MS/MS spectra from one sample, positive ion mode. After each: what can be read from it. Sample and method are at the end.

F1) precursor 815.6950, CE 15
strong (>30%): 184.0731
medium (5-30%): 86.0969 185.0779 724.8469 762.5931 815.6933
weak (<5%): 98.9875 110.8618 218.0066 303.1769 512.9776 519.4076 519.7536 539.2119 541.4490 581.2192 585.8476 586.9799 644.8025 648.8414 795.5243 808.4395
SM 42:1;O2, C47H95N2O6P, [M+H]+; sphingomyelin by its class-specific fragments. Sum composition; the individual chains are not resolved. RT 24.6 min.
Peaks:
- 86.0969 C5H12N+
- 815.6933 precursor

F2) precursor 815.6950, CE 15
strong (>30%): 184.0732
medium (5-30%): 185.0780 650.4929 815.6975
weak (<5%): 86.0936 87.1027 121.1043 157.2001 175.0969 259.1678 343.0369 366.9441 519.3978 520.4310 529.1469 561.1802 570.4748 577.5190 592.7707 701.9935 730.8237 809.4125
Fragments are those of a sphingomyelin. Mass fits SM 42:1;O2, C47H95N2O6P, as [M+H]+. RT 24.6 min.

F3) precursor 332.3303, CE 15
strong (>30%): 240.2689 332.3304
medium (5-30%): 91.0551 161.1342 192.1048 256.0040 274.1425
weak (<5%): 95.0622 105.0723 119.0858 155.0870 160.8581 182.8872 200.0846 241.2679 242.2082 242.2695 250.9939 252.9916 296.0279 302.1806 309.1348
Benzyl-dimethyl-tetradecylammonium, CCCCCCCCCCCCCC[N+](C)(C)Cc1ccccc1 or a close isomer (C23H42N, [M]+). Class: Benzene and substituted derivatives. RT 22.5 min.
Ranked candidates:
- Benzyl-dimethyl-tetradecylammonium, CCCCCCCCCCCCCC[N+](C)(C)Cc1ccccc1 as [M]+, p=44%
- N-benzylhexadecan-1-amine, CCCCCCCCCCCCCCCCNCc1ccccc1 as [M+H]+, p=6%
- Piptamine(antibiotic), CCCCCCCCCCCCCCCN(C)Cc1ccccc1 as [M+H]+, p=3%
- other, p=47%
Peaks:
- 91.0551 C7H7+
- 119.0858 C9H11+
- 240.2689 C16H34N+
- 332.3304 precursor

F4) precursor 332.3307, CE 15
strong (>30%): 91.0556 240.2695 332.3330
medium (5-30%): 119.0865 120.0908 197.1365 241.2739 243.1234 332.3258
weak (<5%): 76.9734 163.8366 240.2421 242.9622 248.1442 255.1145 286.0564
Benzyl-dimethyl-tetradecylammonium, CCCCCCCCCCCCCC[N+](C)(C)Cc1ccccc1 or a close isomer (C23H42N, [M]+). Class: Benzene and substituted derivatives. RT 25.0 min.
Ranked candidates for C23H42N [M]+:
- Benzyl-dimethyl-tetradecylammonium, CCCCCCCCCCCCCC[N+](C)(C)Cc1ccccc1, p=47%
- other, p=53%
Peaks:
- 91.0556 C7H7+
- 119.0865 C9H11+
- 240.2695 C16H34N+
- 332.3330 precursor

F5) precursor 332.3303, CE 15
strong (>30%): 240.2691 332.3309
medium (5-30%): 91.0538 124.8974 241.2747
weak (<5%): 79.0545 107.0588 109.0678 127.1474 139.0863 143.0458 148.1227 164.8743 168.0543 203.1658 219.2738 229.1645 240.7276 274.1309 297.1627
Benzyl-dimethyl-tetradecylammonium, CCCCCCCCCCCCCC[N+](C)(C)Cc1ccccc1 or a close isomer (C23H42N, [M]+). Class: Benzene and substituted derivatives. RT 22.3 min.
Ranked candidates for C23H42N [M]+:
- Benzyl-dimethyl-tetradecylammonium, CCCCCCCCCCCCCC[N+](C)(C)Cc1ccccc1, p=46%
- other, p=54%
Peaks:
- 91.0538 C7H7+
- 127.1474 C9H19+
- 240.2691 C16H34N+
- 332.3309 precursor

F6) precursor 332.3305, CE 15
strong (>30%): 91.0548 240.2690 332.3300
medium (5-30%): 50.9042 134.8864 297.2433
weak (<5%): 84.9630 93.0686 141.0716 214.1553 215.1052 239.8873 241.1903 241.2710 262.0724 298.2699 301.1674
Benzyl-dimethyl-tetradecylammonium, CCCCCCCCCCCCCC[N+](C)(C)Cc1ccccc1 or a close isomer (C23H42N, [M]+). Class: Benzene and substituted derivatives. RT 23.8 min.
Ranked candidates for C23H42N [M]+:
- Benzyl-dimethyl-tetradecylammonium, CCCCCCCCCCCCCC[N+](C)(C)Cc1ccccc1, p=46%
- other, p=54%
Peaks:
- 91.0548 C7H7+
- 93.0686 C7H9+
- 240.2690 C16H34N+
- 332.3300 precursor

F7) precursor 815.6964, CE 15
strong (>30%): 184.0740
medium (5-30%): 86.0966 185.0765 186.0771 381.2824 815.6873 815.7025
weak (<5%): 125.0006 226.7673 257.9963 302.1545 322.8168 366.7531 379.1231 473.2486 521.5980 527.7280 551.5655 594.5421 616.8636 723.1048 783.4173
[M+H]+ of SM 42:1;O2, C47H95N2O6P (rule-based lipid annotation). RT 25.0 min.
Peaks:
- 86.0966 C5H12N+
- 381.2824 C18H42N2O4P+
- 815.6873 precursor
- 815.7025 precursor

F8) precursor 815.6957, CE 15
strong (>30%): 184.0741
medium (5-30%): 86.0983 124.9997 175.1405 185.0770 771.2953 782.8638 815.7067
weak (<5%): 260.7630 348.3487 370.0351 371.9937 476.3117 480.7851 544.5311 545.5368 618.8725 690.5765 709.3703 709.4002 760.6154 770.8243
SM 42:1;O2, C47H95N2O6P, [M+H]+; sphingomyelin by its class-specific fragments. RT 23.4 min.
Peaks:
- 124.9997 C2H6O4P+

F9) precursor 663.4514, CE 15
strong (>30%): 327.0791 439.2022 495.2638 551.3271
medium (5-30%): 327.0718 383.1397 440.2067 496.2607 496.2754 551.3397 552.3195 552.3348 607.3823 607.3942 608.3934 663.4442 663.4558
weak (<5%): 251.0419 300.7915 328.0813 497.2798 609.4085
C42H63O4P, [M+H]+: Tris(2,4-di-tert-butylphenyl)phosphate or an isomer (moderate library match). CC(C)(C)c1ccc(OP(=O)(Oc2ccc(C(C)(C)C)cc2C(C)(C)C)Oc2ccc(C(C)(C)C)cc2C(C)(C)C)c(C(C)(C)C)c1. Belongs to Organic acids and derivatives / Organic phosphoric acids and derivatives. RT 25.0 min.
Peaks:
- 383.1397 C22H24O4P+
- 439.2022 C26H32O4P+
- 495.2638 C30H40O4P+
- 551.3271 C34H48O4P+
- 607.3942 C38H56O4P+
- 663.4442 precursor
- 663.4558 precursor

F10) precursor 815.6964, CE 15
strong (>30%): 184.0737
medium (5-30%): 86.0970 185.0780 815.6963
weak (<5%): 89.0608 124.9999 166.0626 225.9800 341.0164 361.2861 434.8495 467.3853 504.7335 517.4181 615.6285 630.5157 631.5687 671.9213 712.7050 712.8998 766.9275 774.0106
[M+H]+ of SM 42:1;O2, C47H95N2O6P (rule-based lipid annotation). Only the total of carbons and double bonds is known. RT 25.0 min.
Peaks:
- 86.0970 C5H12N+
- 815.6963 precursor

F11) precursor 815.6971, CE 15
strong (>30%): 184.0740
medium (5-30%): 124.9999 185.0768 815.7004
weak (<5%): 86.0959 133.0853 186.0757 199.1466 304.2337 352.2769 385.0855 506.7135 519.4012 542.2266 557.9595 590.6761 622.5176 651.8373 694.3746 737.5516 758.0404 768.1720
sphingomyelin; SM 42:1;O2; C47H95N2O6P; [M+H]+. RT 24.3 min.
Peaks:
- 124.9999 C2H6O4P+
- 815.7004 precursor

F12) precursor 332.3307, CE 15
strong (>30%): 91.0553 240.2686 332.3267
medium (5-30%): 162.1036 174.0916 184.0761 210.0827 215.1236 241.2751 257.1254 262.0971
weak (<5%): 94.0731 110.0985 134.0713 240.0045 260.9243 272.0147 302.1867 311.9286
Benzyl-dimethyl-tetradecylammonium, CCCCCCCCCCCCCC[N+](C)(C)Cc1ccccc1 or a close isomer (C23H42N, [M]+). Class: Benzene and substituted derivatives. RT 23.4 min.
Ranked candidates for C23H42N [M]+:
- Benzyl-dimethyl-tetradecylammonium, CCCCCCCCCCCCCC[N+](C)(C)Cc1ccccc1, p=46%
- other, p=54%
Peaks:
- 91.0553 C7H7+
- 240.2686 C16H34N+
- 332.3267 precursor

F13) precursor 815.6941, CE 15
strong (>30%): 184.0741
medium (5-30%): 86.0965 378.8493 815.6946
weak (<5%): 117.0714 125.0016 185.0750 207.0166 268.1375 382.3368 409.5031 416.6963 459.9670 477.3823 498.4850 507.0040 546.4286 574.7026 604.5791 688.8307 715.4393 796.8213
SM 42:1;O2, C47H95N2O6P, [M+H]+; sphingomyelin by its class-specific fragments. RT 24.1 min.
Peaks:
- 86.0965 C5H12N+
- 498.4850 C31H64NO3+
- 815.6946 precursor

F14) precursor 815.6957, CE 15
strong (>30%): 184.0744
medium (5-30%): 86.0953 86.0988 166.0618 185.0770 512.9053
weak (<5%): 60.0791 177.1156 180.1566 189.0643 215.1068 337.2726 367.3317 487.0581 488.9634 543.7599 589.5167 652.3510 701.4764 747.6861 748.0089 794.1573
Lipid: SM 42:1;O2 (C47H95N2O6P, [M+H]+). RT 23.4 min.
Peaks:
- 86.0953 C5H12N+
- 166.0618 C5H13NO3P+

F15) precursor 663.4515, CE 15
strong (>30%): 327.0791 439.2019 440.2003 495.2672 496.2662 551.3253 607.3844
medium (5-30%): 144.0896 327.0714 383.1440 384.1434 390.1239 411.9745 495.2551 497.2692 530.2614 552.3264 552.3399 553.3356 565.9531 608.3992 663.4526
Formula C42H63O4P, ion [M+H]+. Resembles Tris(2,4-di-tert-butylphenyl)phosphate (CC(C)(C)c1ccc(OP(=O)(Oc2ccc(C(C)(C)C)cc2C(C)(C)C)Oc2ccc(C(C)(C)C)cc2C(C)(C)C)c(C(C)(C)C)c1) but not peak for peak; possibly an isomer. (Organic phosphoric acids and derivatives). RT 24.7 min.
Peaks:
- 439.2019 C26H32O4P+
- 495.2672 C30H40O4P+
- 551.3253 C34H48O4P+
- 553.3356 C34H50O4P+
- 663.4526 precursor

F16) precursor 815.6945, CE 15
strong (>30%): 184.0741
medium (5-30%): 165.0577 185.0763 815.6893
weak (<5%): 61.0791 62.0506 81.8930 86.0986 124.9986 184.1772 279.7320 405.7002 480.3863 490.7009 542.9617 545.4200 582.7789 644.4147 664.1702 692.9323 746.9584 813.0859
Fragments are those of a sphingomyelin. Mass fits SM 42:1;O2, C47H95N2O6P, as [M+H]+. RT 24.5 min.

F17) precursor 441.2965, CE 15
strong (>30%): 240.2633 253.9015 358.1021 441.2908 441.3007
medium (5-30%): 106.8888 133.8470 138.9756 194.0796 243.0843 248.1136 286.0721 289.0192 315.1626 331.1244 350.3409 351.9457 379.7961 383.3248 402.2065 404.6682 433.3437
No annotation. RT 22.7 min.

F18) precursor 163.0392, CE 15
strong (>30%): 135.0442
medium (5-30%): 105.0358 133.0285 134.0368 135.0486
Likely formula C9H6O3 ([M+H]+, ion C9H7O3+). RT 24.5 min.
Ranked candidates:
- 4-Methylphthalic anhydride, Cc1ccc2c(c1)C(=O)OC2=O as [M+H]+, p=36%
- 3-hydroxy-4-methoxy-3H-2-benzofuran-1-one, COc1cccc2c1C(O)OC2=O as [M+H-H2O]+, p=4%
- other, p=60%
Peaks:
- 133.0285 C8H5O2+
- 135.0442 C8H7O2+

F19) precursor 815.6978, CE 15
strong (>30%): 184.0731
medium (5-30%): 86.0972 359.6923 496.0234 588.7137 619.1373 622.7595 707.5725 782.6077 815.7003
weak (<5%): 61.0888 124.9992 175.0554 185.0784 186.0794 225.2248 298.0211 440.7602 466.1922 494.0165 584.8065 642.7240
SM 42:1;O2, C47H95N2O6P, [M+H]+; sphingomyelin by its class-specific fragments. RT 23.9 min.
Peaks:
- 86.0972 C5H12N+
- 815.7003 precursor

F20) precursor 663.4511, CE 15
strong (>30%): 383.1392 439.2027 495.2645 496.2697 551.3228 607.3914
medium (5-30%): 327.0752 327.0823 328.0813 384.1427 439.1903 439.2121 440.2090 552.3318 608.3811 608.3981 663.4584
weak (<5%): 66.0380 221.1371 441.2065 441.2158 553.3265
[M+H]+ of C42H63O4P. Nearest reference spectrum Tris(2,4-di-tert-butylphenyl)phosphate, CC(C)(C)c1ccc(OP(=O)(Oc2ccc(C(C)(C)C)cc2C(C)(C)C)Oc2ccc(C(C)(C)C)cc2C(C)(C)C)c(C(C)(C)C)c1; the fit is partial, so an isomer is as likely. Belongs to Organic phosphoric acids and derivatives. RT 24.9 min.
Peaks:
- 383.1392 C22H24O4P+
- 439.2027 C26H32O4P+
- 441.2158 C26H34O4P+
- 495.2645 C30H40O4P+
- 607.3914 C38H56O4P+
- 663.4584 precursor

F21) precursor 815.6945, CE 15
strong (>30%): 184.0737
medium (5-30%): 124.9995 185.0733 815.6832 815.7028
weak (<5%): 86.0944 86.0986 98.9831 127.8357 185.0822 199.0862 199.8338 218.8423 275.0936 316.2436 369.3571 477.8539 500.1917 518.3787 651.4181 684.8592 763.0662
Fragments are those of a sphingomyelin. Mass fits SM 42:1;O2, C47H95N2O6P, as [M+H]+. RT 24.5 min.

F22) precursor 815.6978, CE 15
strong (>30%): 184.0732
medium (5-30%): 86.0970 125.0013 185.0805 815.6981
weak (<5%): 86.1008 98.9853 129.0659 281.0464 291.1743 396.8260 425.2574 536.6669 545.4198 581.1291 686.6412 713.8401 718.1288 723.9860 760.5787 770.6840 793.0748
Fragments are those of a sphingomyelin. Mass fits SM 42:1;O2, C47H95N2O6P, as [M+H]+. RT 23.9 min.
Peaks:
- 86.0970 C5H12N+
- 815.6981 precursor

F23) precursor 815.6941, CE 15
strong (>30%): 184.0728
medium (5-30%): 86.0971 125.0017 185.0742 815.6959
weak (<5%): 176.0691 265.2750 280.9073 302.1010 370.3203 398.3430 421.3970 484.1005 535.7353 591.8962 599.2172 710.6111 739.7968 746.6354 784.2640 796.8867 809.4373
Level 3: SM 42:1;O2 | C47H95N2O6P | [M+H]+. RT 24.1 min.
Peaks:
- 86.0971 C5H12N+
- 176.0691 C10H10NO2+
- 815.6959 precursor

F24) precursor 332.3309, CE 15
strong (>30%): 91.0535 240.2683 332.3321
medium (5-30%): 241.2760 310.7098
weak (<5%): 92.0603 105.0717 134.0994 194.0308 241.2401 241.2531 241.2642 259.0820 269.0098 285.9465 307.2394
Benzyl-dimethyl-tetradecylammonium, CCCCCCCCCCCCCC[N+](C)(C)Cc1ccccc1 or a close isomer (C23H42N, [M]+). Class: Benzene and substituted derivatives. RT 24.7 min.
Ranked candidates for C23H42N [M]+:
- Benzyl-dimethyl-tetradecylammonium, CCCCCCCCCCCCCC[N+](C)(C)Cc1ccccc1, p=48%
- other, p=52%
Peaks:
- 91.0535 C7H7+
- 240.2683 C16H34N+
- 332.3321 precursor

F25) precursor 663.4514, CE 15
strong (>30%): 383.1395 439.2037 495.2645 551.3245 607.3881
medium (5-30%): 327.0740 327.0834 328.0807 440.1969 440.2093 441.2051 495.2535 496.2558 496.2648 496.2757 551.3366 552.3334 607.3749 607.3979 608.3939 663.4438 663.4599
Tentative: Tris(2,4-di-tert-butylphenyl)phosphate (C42H63O4P, [M+H]+), CC(C)(C)c1ccc(OP(=O)(Oc2ccc(C(C)(C)C)cc2C(C)(C)C)Oc2ccc(C(C)(C)C)cc2C(C)(C)C)c(C(C)(C)C)c1, or a close isomer. Belongs to Organic acids and derivatives / Organic phosphoric acids and derivatives. RT 25.0 min.
Peaks:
- 327.0740 C18H16O4P+
- 383.1395 C22H24O4P+
- 439.2037 C26H32O4P+
- 495.2645 C30H40O4P+
- 551.3245 C34H48O4P+
- 607.3881 C38H56O4P+
- 663.4438 precursor

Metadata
Acquired on: Waters SYNAPT G2-S
